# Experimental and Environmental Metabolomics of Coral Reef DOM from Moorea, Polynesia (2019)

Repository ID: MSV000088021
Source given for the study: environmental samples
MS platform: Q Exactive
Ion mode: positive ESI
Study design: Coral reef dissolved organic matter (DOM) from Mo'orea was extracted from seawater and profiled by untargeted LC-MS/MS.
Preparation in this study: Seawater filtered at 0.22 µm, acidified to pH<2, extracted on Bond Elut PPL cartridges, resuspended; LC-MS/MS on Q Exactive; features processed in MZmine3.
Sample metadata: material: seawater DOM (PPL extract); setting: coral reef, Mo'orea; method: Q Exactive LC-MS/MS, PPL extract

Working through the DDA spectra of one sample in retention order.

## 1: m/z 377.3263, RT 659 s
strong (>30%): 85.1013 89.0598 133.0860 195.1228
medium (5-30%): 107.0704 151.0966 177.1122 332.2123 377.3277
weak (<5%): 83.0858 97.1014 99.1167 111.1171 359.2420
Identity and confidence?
The ion is C21H45O5+. Likely class: Organooxygen compounds.

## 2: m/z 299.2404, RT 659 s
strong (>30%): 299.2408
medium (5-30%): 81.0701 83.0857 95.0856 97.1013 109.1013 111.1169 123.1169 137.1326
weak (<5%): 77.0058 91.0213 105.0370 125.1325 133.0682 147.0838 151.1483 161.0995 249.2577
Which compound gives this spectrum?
Ion C18H35OS+, likely [M+H]+ of C18H34OS; structure open.

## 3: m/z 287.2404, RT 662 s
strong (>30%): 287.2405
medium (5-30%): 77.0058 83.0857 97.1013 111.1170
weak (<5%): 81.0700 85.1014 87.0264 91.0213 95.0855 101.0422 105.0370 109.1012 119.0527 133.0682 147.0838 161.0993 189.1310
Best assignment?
Ion C17H35OS+, likely [M+H]+ of C17H34OS; structure open.

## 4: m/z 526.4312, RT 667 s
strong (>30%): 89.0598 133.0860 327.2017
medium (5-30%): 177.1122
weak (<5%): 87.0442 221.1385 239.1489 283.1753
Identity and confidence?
Ion C27H60NO8+, likely [M+NH4]+ of C27H56O8; structure open.
Ranked candidates for C27H56O8 [M+NH4]+: CCCCCCCCCCCCCOCCOCCOCCOCCOCCOCCOCCO: 0.19 | CCCCCCCCCCCC(C)OCCOCCOCCOCCOCCOCCOCCO (in silico): 0.10 | something else: 0.71

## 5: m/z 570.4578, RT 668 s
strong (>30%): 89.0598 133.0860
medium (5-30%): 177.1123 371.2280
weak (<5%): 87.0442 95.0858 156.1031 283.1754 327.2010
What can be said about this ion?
Ion C29H64NO9+, likely [M+NH4]+ of C29H60O9; structure open.
Ranked candidates for C29H60O9 [M+NH4]+: CCCCCCCCCCCC(C)OCCOCCOCCOCCOCCOCCOCCOCCO: 0.26 | CCCCCCCCCCCCCOCCOCCOCCOCCOCCOCCOCCOCCO: 0.14 | CCCCCCCCCCC(CC)OCCOCCOCCOCCOCCOCCOCCOCCO (in silico): 0.04 | CCCCCCC(CCCCCC)OCCOCCOCCOCCOCCOCCOCCOCCO (in silico): 0.03 | something else: 0.53

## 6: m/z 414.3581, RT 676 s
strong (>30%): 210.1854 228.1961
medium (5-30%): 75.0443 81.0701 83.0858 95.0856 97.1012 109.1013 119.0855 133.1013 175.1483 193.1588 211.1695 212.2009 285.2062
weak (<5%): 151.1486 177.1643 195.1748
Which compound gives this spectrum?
Best ion formula, uncertain: C24H48NO4+.

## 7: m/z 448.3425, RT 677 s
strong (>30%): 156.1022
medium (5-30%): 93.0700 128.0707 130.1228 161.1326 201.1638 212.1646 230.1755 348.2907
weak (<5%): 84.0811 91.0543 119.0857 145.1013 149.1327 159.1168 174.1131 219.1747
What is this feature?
The ion is C27H46NO4+.

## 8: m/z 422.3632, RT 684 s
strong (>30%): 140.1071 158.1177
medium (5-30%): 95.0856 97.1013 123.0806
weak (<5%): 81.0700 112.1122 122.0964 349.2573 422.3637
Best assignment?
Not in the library, but it fragments like FA 18:1 amide of gamma-aminobutyric acid offset by +54.0470 = +C4H6. Likely C26H47NO3, observed as [M+H]+. The link is tentative.

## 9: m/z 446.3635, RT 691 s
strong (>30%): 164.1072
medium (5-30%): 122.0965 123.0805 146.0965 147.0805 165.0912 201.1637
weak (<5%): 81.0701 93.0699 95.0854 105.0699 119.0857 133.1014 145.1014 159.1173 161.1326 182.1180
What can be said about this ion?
The ion is C28H48NO3+.

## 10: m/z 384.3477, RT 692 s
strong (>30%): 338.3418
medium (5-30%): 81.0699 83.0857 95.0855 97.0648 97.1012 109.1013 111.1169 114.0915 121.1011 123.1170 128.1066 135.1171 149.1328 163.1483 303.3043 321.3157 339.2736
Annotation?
Ion C23H46NO3+, likely [M+H]+ of C23H45NO3; structure open.
Ranked candidates for C23H45NO3 [M+H]+: 23-amino-23-oxotricosanoic acid, NC(=O)CCCCCCCCCCCCCCCCCCCCCC(=O)O: 0.30 | N-Stearoyl valine, CCCCCCCCCCCCCCCCCC(=O)NC(C(=O)O)C(C)C: 0.07 | something else: 0.63

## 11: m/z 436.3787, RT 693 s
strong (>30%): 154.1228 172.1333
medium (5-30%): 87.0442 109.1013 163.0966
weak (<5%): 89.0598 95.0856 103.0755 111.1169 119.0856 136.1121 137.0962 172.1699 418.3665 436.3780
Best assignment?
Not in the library, but it fragments like FA 18:1 amide of gamma-aminobutyric acid offset by +68.0626 = +C5H8. Ion C27H50NO3+, neutral C27H49NO3. The scaffold is a hypothesis.

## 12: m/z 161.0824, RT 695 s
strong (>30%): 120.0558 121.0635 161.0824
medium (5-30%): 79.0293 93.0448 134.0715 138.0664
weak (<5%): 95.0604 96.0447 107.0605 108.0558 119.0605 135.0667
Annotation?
The ion is C8H9N4+.

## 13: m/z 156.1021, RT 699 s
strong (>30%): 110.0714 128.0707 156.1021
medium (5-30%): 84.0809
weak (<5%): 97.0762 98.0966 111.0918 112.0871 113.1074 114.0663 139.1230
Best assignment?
The ion is C8H14NO2+.

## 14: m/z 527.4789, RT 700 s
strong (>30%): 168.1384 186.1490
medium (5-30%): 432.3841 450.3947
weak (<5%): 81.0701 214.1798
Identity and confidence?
The ion is C31H63N2O4+. Likely class: Fatty Acyls.

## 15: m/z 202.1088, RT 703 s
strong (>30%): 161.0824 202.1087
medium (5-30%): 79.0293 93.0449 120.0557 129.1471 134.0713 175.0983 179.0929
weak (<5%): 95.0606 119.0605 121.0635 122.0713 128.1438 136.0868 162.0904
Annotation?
The ion is C10H12N5+.

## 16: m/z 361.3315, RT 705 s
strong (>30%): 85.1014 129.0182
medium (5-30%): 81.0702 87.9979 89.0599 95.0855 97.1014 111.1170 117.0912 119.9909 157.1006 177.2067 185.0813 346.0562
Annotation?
Ion C21H45O4+, likely [M+H]+ of C21H44O4; structure open.
Ranked candidates for C21H44O4 [M+H]+: 2-[2-(2-pentadecoxyethoxy)ethoxy]ethanol, CCCCCCCCCCCCCCCOCCOCCOCCO: 0.18 | 2-[2-[2-(3,7,11-trimethyldodecoxy)ethoxy]ethoxy]ethanol, CC(C)CCCC(C)CCCC(C)CCOCCOCCOCCO: 0.04 | something else: 0.78

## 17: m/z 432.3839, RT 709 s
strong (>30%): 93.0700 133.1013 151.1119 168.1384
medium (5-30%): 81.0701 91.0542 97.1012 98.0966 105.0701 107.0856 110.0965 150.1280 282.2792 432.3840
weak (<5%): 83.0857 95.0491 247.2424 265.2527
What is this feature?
Ion C28H50NO2+, likely [M+H]+ of C28H49NO2; structure open.

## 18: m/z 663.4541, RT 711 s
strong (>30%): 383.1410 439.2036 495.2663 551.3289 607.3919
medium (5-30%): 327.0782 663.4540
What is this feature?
Putatively Tris(2,4-di-tert-butylphenyl)phosphate (C42H63O4P, [M+H]+): CC(C)(C)c1ccc(OP(=O)(Oc2ccc(C(C)(C)C)cc2C(C)(C)C)Oc2ccc(C(C)(C)C)cc2C(C)(C)C)c(C(C)(C)C)c1

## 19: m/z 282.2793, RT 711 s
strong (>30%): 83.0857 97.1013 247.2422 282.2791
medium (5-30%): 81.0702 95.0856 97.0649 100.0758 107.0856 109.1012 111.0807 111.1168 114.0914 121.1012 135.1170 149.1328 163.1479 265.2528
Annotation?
The ion is C18H36NO+. Likely class: Fatty Acyls. Possibly formed in the source.

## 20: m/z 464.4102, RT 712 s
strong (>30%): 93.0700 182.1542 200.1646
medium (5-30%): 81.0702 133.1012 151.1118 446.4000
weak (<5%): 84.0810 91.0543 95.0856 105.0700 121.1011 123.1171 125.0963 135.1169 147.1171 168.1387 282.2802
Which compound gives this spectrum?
The ion is C29H54NO3+.

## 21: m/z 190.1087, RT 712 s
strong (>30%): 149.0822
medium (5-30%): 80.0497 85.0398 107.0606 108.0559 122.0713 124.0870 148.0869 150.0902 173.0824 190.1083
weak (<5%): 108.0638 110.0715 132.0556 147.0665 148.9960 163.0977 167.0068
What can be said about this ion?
The ion is C9H12N5+.

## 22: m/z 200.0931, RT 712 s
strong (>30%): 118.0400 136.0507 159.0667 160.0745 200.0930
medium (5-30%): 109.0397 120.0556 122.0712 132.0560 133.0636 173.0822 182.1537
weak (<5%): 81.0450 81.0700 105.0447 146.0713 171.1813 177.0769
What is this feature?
The ion is C10H10N5+.

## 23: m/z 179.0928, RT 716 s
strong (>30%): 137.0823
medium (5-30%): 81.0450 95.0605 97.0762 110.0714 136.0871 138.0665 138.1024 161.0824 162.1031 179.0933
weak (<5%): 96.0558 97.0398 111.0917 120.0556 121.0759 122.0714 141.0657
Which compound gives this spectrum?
The ion is C8H11N4O+.

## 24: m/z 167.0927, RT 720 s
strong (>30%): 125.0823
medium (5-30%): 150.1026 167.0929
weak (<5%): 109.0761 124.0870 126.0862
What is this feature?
Ion C7H11N4O+, likely [M+H]+ of C7H10N4O; structure open. Likely class: Organonitrogen compounds.
Ranked candidates for C7H10N4O [M+H]+: CC(=O)Nc1nc(C)nc(C)n1 (in silico): 0.06 | CC(=O)Nc1nnc(C)c(C)n1 (in silico): 0.05 | N-[6-(methylamino)pyrimidin-4-yl]acetamide, CNc1cc(NC(C)=O)ncn1: 0.04 | something else: 0.85

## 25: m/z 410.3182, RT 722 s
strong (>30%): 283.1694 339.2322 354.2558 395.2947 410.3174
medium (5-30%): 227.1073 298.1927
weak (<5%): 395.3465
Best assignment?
Unassigned.

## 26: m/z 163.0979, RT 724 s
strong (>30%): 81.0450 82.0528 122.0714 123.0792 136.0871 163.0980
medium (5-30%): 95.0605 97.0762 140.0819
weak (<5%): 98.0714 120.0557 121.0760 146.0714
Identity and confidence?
The ion is C8H11N4+.

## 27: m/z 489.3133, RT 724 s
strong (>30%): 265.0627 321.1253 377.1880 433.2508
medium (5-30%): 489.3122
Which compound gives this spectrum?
Ion C29H46O4P+, likely [M+H]+ of C29H45O4P; structure open. Likely class: Organic phosphoric acids and derivatives.
Ranked candidates for C29H45O4P [M+H]+: bis(2,4-ditert-butylphenyl) methyl phosphate, COP(=O)(Oc1ccc(C(C)(C)C)cc1C(C)(C)C)Oc1ccc(C(C)(C)C)cc1C(C)(C)C: 0.30 | Cc1cc(C(C)(C)C)c(OP(=O)(O)Oc2ccc(C(C)(C)C)cc2C(C)(C)C)c(C(C)(C)C)c1 (in silico): 0.08 | something else: 0.62

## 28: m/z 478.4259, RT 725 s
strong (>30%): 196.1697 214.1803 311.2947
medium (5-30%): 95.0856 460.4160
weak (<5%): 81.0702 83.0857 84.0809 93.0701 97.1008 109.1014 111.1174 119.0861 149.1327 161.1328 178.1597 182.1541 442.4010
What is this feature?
The ion is C30H56NO3+. Likely class: Fatty Acyls.

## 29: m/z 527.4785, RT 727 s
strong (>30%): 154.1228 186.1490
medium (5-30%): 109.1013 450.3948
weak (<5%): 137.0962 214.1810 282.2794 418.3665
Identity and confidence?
Best ion formula, uncertain: C31H63N2O4+.
